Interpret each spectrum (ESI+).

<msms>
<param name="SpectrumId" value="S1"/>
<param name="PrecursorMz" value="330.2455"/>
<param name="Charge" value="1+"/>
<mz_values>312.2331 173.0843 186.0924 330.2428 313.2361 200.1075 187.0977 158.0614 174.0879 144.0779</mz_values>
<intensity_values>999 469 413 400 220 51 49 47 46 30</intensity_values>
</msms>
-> Likely formula C21H31NO2 ([M+H]+, ion C21H32NO2+). Elutes at 3.3 min.

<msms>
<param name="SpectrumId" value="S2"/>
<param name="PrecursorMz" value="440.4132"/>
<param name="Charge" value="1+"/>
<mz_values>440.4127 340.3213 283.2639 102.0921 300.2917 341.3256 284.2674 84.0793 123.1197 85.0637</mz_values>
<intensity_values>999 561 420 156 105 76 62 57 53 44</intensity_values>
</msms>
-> Likely formula C27H53NO3 ([M+H]+, ion C27H54NO3+). Elutes at 4.0 min.
Ranked candidates for C27H53NO3 [M+H]+: 0.20 CCCCCCCCCCCCCCCC(=O)OCCN1C(C)(C)CC(O)CC1(C)C (in silico) | 0.80 other

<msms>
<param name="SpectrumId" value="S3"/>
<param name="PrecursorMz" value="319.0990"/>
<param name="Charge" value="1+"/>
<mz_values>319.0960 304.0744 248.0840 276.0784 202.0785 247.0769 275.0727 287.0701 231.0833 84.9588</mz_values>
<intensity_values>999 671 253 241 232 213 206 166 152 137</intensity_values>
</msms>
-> Likely formula C20H14O4 ([M+H]+, ion C20H15O4+). Likely class: Angucyclines. Elutes at 3.9 min.

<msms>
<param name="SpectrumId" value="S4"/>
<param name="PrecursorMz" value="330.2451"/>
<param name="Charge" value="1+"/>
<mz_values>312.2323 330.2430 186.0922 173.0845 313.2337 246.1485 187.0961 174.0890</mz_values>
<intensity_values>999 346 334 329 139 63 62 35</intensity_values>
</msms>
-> Likely formula C21H31NO2 ([M+H]+, ion C21H32NO2+). Likely class: Quinolines and derivatives. Elutes at 3.2 min.

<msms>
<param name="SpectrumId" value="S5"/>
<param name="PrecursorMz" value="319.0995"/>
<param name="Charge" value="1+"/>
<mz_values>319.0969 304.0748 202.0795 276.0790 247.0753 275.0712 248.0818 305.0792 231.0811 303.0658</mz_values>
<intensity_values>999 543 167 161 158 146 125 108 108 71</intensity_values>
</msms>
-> Likely formula C20H14O4 ([M+H]+, ion C20H15O4+). Likely class: Angucyclines. Elutes at 3.9 min.

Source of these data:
Acquired on: Maxis II HD Bruker q-TOF
Preparation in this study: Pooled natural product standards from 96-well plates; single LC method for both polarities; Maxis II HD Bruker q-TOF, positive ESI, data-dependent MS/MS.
Run type: standard
Project: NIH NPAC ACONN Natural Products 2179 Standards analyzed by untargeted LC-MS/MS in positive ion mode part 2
